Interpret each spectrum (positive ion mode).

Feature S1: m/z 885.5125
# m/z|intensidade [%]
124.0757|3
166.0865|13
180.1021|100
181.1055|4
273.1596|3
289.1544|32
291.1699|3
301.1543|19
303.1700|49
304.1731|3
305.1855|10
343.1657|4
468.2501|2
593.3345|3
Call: Not annotated. Retention time: 280 s.

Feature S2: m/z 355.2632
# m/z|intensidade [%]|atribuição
107.0856|8|C8H11+
109.1012|7|C8H13+
145.1013|59|C11H13+
147.1168|8|C11H15+
149.1326|23|C11H17+
159.1170|7|C12H15+
199.1481|11|C15H19+
213.1639|9|C16H21+
215.1795|7|C16H23+
245.1535|7|C16H21O2+
309.2571|100|C23H33+ (loss of CH2O2)
310.2604|9|
337.2523|13|C24H33O+ (loss of H2O)
355.2635|72|precursor
Call: The ion is C24H35O2+. Possibly formed in the source. (p = 1.00). Retention time: 283 s.

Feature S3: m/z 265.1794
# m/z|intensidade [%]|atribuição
67.0547|48|C5H7+
69.0703|41|C5H9+
81.0701|90|C6H9+
93.0700|52|C7H9+
95.0856|69|C7H11+
107.0857|46|C8H11+
131.0857|45|C10H11+
135.0806|47|C9H11O+
145.1014|58|C11H13+
149.0963|69|C10H13O+
151.1120|71|C10H15O+
229.1591|47|C16H21O+ (loss of 2 H2O)
247.1694|100|C16H23O2+ (loss of H2O)
265.1800|84|precursor
Call: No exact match. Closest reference: FA 18:2;O3 ([M+H-2H2O]+ 293.2111), shifted by -28.0313 (-C2H4). Ion formula C16H25O3+. The scaffold is a hypothesis. Retention time: 276 s.

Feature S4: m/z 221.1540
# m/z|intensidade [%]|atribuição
79.0545|18|C6H7+
81.0702|21|C6H9+
91.0544|21|C7H7+
93.0700|27|C7H9+
95.0856|17|C7H11+
105.0700|43|C8H9+
107.0856|21|C8H11+
119.0857|51|C9H11+
133.1013|21|
161.1328|100|C12H17+ (loss of C2H4O2)
175.1483|21|C13H19+ (loss of CH2O2)
185.1328|33|C14H17+ (loss of 2 H2O)
203.1434|42|C14H19O+ (loss of H2O)
221.1541|63|precursor
Call: The ion is C14H21O2+. (p = 1.00). Retention time: 290 s.

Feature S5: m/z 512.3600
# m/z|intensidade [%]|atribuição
81.0701|100|C6H9+
93.0700|69|C7H9+
95.0856|83|C7H11+
99.0805|50|C6H11O+
107.0856|58|C8H11+
119.0856|55|C9H11+
121.1013|50|
133.1012|53|
145.1013|50|C11H13+
151.0755|64|C9H11O2+
159.1171|53|C12H15+
219.1383|51|C14H19O2+
221.1537|66|C14H21O2+
459.3112|50|C28H43O5+ (loss of 2 H2O + NH3)
Call: C28H50NO7+; most likely C28H46O7 as [M+NH4]+. No structure assigned. (p = 0.92). Retention time: 296 s.
Ranked candidates for C28H46O7 [M+NH4]+: 11% Pladienolide A, CCC(O)C(C)C1OC1CC(C)C=CC=C(C)C1OC(=O)CC(O)CCC(C)(O)C(O)C=CC1C; 11% CCC(O)C(C)C1OC1CC(C)C=CC=CC1OC(=O)C(C)C(O)CCC(C)(O)C(O)C=CC1C; 5% CC=CCCC(O)C1CCC(C(O)CCCCCC(=O)CCCCC2CC(CC(C)=O)C(=O)O2)O1; 73% other

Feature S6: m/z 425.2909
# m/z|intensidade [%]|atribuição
79.0545|22|C6H7+
81.0701|100|C6H9+
85.0650|25|C5H9O+
93.0700|29|C7H9+
95.0856|44|C7H11+
99.0806|93|C6H11O+
107.0856|29|C8H11+
109.1013|23|C8H13+
119.0857|24|C9H11+
121.1012|22|
133.1013|31|
135.1168|24|C10H15+
161.1326|22|C12H17+
371.2592|22|C24H35O3+ (loss of 3 H2O)
Call: C24H41O6+; most likely C24H40O6 as [M+H]+. No structure assigned. (p = 0.77). Retention time: 280 s.
Ranked candidates for C24H40O6 [M+H]+: 23% muqubilone, CC(=O)CCCC(C)(C)C(=O)CCC(C)=CCCC1(C)CCC(C(C)C(=O)O)OO1; 4% CCC1C(CCCCCCC2(C)CC(C)(CC(=O)O)OO2)C2C(O)C(O)C=C(C)C12; 73% other

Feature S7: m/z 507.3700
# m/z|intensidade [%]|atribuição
67.0547|61|C5H7+
69.0703|57|C5H9+
79.0545|33|C6H7+
81.0701|100|C6H9+
93.0700|58|C7H9+
95.0856|99|C7H11+
99.0805|42|C6H11O+
107.0856|49|C8H11+
109.1013|91|C8H13+
119.0857|41|C9H11+
121.1013|46|
131.0856|35|C10H11+
133.1013|48|
135.1169|41|C10H15+
Call: The ion is C30H51O6+. (p = 1.00). Retention time: 299 s.

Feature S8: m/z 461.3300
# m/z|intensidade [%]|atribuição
67.0547|35|C5H7+
69.0703|55|C5H9+
81.0701|100|C6H9+
85.0650|34|C5H9O+
93.0700|51|C7H9+
95.0856|71|C7H11+
99.0806|51|C6H11O+
107.0857|42|C8H11+
109.1014|37|C8H13+
119.0857|42|C9H11+
121.1012|34|
133.1013|47|
135.1169|33|C10H15+
443.3184|37|C28H43O4+ (loss of H2O)
Call: The ion is C28H45O5+. (p = 0.99). Retention time: 277 s.

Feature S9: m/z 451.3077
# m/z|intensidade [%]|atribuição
67.0546|34|C5H7+
79.0545|34|C6H7+
81.0701|100|C6H9+
93.0700|62|C7H9+
95.0856|91|C7H11+
99.0805|52|C6H11O+
107.0856|47|C8H11+
109.1013|45|C8H13+
111.0441|35|C6H7O2+
119.0857|46|C9H11+
133.1013|52|
135.1169|57|C10H15+
159.1170|35|C12H15+
415.2831|39|
Call: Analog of Methyl Deoxycholate (COC(=O)CCC(C)C1CCC2C3CCC4CC(O)CCC4(C)C3CC(O)C12C); mass difference +43.9898, +CO2. Likely C26H42O6, observed as [M+H]+. The link is tentative. Retention time: 276 s.

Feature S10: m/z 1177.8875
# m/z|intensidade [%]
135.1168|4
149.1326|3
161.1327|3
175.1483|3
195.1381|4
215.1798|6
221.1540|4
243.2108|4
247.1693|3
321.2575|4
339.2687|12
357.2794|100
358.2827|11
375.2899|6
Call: No confident match or formula. Retention time: 298 s.

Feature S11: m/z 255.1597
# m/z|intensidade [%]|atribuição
81.0702|60|C6H9+
83.0858|47|C6H11+
93.0700|42|C7H9+
95.0856|49|C7H11+
107.0857|39|C8H11+
121.0649|74|C8H9O+
135.0806|70|C9H11O+
135.1169|37|C10H15+
159.1172|39|C12H15+ (loss of C2H8O4)
163.1120|37|C11H15O+ (loss of C3H8O3)
173.1328|53|C13H17+ (loss of CH6O4)
201.1276|75|C14H17O+ (loss of 3 H2O)
219.1383|100|C14H19O2+ (loss of 2 H2O)
227.1281|68|
Call: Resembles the [M+H-H2O]+ spectrum of FA 18:2;O3 (m/z 311.2217); the precursor differs by -C4H8. That gives C14H23O4+. Treat the relationship as a lead only. Retention time: 281 s.

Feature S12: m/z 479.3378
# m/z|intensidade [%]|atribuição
67.0547|40|C5H7+
81.0701|100|C6H9+
93.0700|45|C7H9+
95.0856|62|C7H11+
99.0805|38|C6H11O+
107.0856|30|C8H11+
109.0649|35|C7H9O+
109.1013|95|C8H13+
119.0856|28|C9H11+
121.1012|26|
133.1013|28|
135.1169|35|C10H15+
137.0598|69|C8H9O2+
161.1327|28|C12H17+
Call: The ion is C28H47O6+. (p = 0.94). Retention time: 280 s.

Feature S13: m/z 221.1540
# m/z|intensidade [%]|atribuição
79.0545|22|C6H7+
81.0701|23|C6H9+
91.0544|22|C7H7+
93.0700|29|C7H9+
95.0857|17|C7H11+
105.0700|40|C8H9+
107.0856|25|C8H11+
119.0857|50|C9H11+
133.1013|23|
161.1328|100|C12H17+ (loss of C2H4O2)
175.1484|19|C13H19+ (loss of CH2O2)
185.1328|39|C14H17+ (loss of 2 H2O)
203.1435|46|C14H19O+ (loss of H2O)
221.1540|73|precursor
Call: The ion is C14H21O2+. (p = 1.00). Retention time: 279 s.

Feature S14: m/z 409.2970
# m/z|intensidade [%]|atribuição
69.0703|100|C5H9+
81.0701|46|C6H9+
93.0700|37|C7H9+
95.0856|34|C7H11+
109.1013|43|C8H13+
119.0857|38|C9H11+
121.1013|28|
133.1013|63|
139.1119|38|C9H15O+
151.1120|45|C10H15O+
189.1639|33|C14H21+
235.1695|82|C15H23O2+
355.2628|29|C24H35O2+ (loss of 3 H2O)
373.2695|53|
Call: The ion is C24H41O5+. This ion alone may not settle the call. (p = 0.95). Retention time: 289 s.

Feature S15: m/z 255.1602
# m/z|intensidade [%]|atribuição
81.0701|55|C6H9+
83.0857|44|C6H11+
93.0700|33|C7H9+
95.0857|42|C7H11+
111.0805|29|C7H11O+
121.0649|73|C8H9O+
135.0806|71|C9H11O+
159.1172|34|C12H15+ (loss of C2H8O4)
173.1328|54|C13H17+ (loss of CH6O4)
183.1170|31|C14H15+ (loss of H8O4)
191.1434|34|
201.1276|65|C14H17O+ (loss of 3 H2O)
219.1384|100|C14H19O2+ (loss of 2 H2O)
237.1485|36|C14H21O3+ (loss of H2O)
Call: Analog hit: FA 18:2;O3 | [M+H-H2O]+ | delta -56.0626 | -C4H8. That gives C14H23O4+. The formula is firmer than the structure. Retention time: 293 s.

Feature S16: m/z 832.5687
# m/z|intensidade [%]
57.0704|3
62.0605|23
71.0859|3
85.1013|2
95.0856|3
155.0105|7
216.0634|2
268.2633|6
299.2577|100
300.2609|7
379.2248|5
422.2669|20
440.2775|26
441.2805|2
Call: No annotation. Retention time: 297 s.

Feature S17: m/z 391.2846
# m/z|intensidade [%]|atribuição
81.0701|28|C6H9+
95.0856|33|C7H11+
107.0856|22|C8H11+
109.1013|21|C8H13+
132.0656|24|
145.1013|51|C11H13+
147.1169|21|C11H15+
149.0237|23|
149.1326|22|C11H17+
309.2572|94|C23H33+ (loss of CH6O4)
337.2526|41|C24H33O+ (loss of 3 H2O)
355.2637|100|C24H35O2+ (loss of 2 H2O)
373.2740|42|C24H37O3+ (loss of H2O)
391.2846|23|precursor
Call: Neutral formula C24H38O4 ([M+H]+); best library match 12-Ketolithocholic acid, SMILES CC(CCC(=O)O)C1CCC2C3CCC4CC(O)CCC4(C)C3CC(=O)C12C. Retention time: 299 s.

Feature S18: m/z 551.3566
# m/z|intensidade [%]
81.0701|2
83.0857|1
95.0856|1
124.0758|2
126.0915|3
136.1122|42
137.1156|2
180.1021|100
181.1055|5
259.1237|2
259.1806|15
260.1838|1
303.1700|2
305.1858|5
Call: Unknown. Retention time: 291 s.

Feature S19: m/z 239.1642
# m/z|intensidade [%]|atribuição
67.0547|60|C5H7+
69.0703|55|C5H9+
81.0701|60|C6H9+
93.0700|58|C7H9+
95.0856|100|C7H11+
109.1013|49|C8H13+
119.0857|76|C9H11+
123.0805|69|C8H11O+
137.0962|51|C9H13O+
161.1328|69|C12H17+ (loss of C2H6O3)
175.1482|45|C13H19+ (loss of CH2O2 + H2O)
185.1328|59|C14H17+ (loss of 3 H2O)
203.1433|68|C14H19O+ (loss of 2 H2O)
221.1540|98|C14H21O2+ (loss of H2O)
Call: The ion is C14H23O3+. (p = 1.00). Retention time: 275 s.

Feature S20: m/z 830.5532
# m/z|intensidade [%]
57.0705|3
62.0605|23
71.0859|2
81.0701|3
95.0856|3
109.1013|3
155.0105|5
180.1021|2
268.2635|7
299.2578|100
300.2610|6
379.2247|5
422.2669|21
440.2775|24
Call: Unassigned. Retention time: 300 s.

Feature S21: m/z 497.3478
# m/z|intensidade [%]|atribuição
67.0547|33|C5H7+
81.0702|100|C6H9+
85.0650|34|C5H9O+
93.0700|34|C7H9+
95.0857|60|C7H11+
99.0806|73|C6H11O+
107.0857|30|C8H11+
109.1014|30|C8H13+
119.0857|30|C9H11+
121.1014|25|
133.1013|27|
145.1014|27|C11H13+
161.1327|28|C12H17+
221.1538|26|C14H21O2+
Call: Formula only (level 4): C28H48O7, [M+H]+. Retention time: 278 s.

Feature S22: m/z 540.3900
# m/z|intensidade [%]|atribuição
67.0547|55|C5H7+
69.0703|45|C5H9+
81.0701|100|C6H9+
93.0700|54|C7H9+
95.0857|94|C7H11+
99.0806|41|C6H11O+
107.0856|48|C8H11+
109.1013|45|C8H13+
119.0857|46|C9H11+
121.1013|42|
131.0857|36|C10H11+
133.1012|51|
145.1014|46|C11H13+
147.1170|36|C11H15+
Call: C30H54NO7+; most likely C30H50O7 as [M+NH4]+. No structure assigned. (p = 0.92). Retention time: 300 s.

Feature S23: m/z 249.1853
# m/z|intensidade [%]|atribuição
79.0545|30|C6H7+
81.0701|32|C6H9+
93.0700|49|C7H9+
95.0857|37|C7H11+
105.0700|22|C8H9+
107.0856|43|C8H11+
119.0857|31|C9H11+
121.1013|52|
133.1013|34|
135.1169|41|C10H15+
147.1169|29|C11H15+
189.1640|23|C14H21+ (loss of C2H4O2)
231.1746|22|C16H23O+ (loss of H2O)
249.1850|100|precursor
Call: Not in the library, but it fragments like FA 20:4 offset by -56.0626 = -C4H8. Likely C16H24O2, observed as [M+H]+. Reads as C4H8 fewer (shorter chain). The link is tentative. Retention time: 287 s.

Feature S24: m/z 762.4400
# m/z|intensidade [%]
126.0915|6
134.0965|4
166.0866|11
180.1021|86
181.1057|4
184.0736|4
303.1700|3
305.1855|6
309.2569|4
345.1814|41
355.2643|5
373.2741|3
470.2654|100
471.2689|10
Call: No annotation. Retention time: 283 s.

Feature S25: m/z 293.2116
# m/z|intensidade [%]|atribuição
67.0547|23|C5H7+
71.0859|18|C5H11+
81.0701|18|C6H9+
91.0543|18|C7H7+
93.0700|30|C7H9+
95.0856|93|C7H11+
99.0805|18|C6H11O+
109.1013|38|C8H13+
119.0856|28|C9H11+
137.0962|34|C9H13O+
151.1120|100|C10H15O+
168.1021|47|
275.2006|28|C18H27O2+ (loss of H2O)
293.2092|31|precursor
Call: The ion is C18H29O3+. (p = 1.00). Retention time: 284 s.

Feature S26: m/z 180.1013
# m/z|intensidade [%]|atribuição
56.9654|5|
81.0701|3|C6H9+ (loss of C4H5NO2)
91.0542|2|C7H7+ (loss of C3H7NO2)
110.0966|2|C7H12N+ (loss of C3H2O2)
119.0857|5|C9H11+ (loss of CH3NO2)
120.0809|11|C8H10N+ (loss of C2H4O2)
121.0649|2|C8H9O+ (loss of C2H5NO)
121.0886|7|
121.1013|4|
133.1013|2|
136.1122|3|C9H14N+ (loss of CO2)
138.0914|14|C8H12NO+ (loss of C2H2O)
162.0913|5|C10H12NO+ (loss of H2O)
180.1021|100|precursor
Call: The ion is C10H14NO2+. (p = 0.99). Retention time: 298 s.

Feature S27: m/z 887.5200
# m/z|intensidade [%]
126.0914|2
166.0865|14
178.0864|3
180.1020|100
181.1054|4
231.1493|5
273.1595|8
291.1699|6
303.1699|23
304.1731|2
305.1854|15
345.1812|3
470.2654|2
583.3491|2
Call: Unknown. Retention time: 291 s.

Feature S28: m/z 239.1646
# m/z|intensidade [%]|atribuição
67.0547|64|C5H7+
69.0703|47|C5H9+
81.0701|64|C6H9+
93.0700|51|C7H9+
95.0857|85|C7H11+
109.1013|54|C8H13+
119.0857|72|C9H11+
123.0805|61|C8H11O+
137.0962|49|C9H13O+
161.1328|70|C12H17+ (loss of C2H6O3)
175.1483|47|C13H19+ (loss of CH2O2 + H2O)
185.1327|58|C14H17+ (loss of 3 H2O)
203.1434|63|C14H19O+ (loss of 2 H2O)
221.1540|100|C14H21O2+ (loss of H2O)
Call: The ion is C14H23O3+. (p = 1.00). Retention time: 296 s.

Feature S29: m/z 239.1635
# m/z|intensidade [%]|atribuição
67.0547|57|C5H7+
69.0703|43|C5H9+
81.0702|58|C6H9+
93.0701|49|C7H9+
95.0857|91|C7H11+
109.1014|48|C8H13+
119.0857|75|C9H11+
123.0806|60|C8H11O+
137.0962|47|C9H13O+
161.1328|67|C12H17+ (loss of C2H6O3)
175.1485|47|C13H19+ (loss of CH2O2 + H2O)
185.1328|60|C14H17+ (loss of 3 H2O)
203.1434|75|C14H19O+ (loss of 2 H2O)
221.1542|100|C14H21O2+ (loss of H2O)
Call: The ion is C14H23O3+. (p = 1.00). Retention time: 285 s.

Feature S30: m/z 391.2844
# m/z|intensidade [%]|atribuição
95.0855|9|C7H11+
107.0855|10|C8H11+
109.1012|10|C8H13+
145.1012|60|C11H13+
147.1168|11|C11H15+
149.1325|23|C11H17+
199.1480|13|C15H19+
201.1637|11|C15H21+
213.1637|10|C16H21+
215.1795|14|C16H23+
309.2570|100|C23H33+ (loss of CH6O4)
337.2523|23|C24H33O+ (loss of 3 H2O)
355.2633|57|C24H35O2+ (loss of 2 H2O)
373.2737|25|C24H37O3+ (loss of H2O)
Call: C24H38O4, seen as [M+H]+. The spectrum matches 12-Ketolithocholic acid, CC(CCC(=O)O)C1CCC2C3CCC4CC(O)CCC4(C)C3CC(=O)C12C (MSI level 2). Retention time: 282 s.

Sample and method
MS platform: Q Exactive
Method: C18 positive ESI, Q Exactive
Run type: blank
Data set: Amerindians UrbanizationGradient
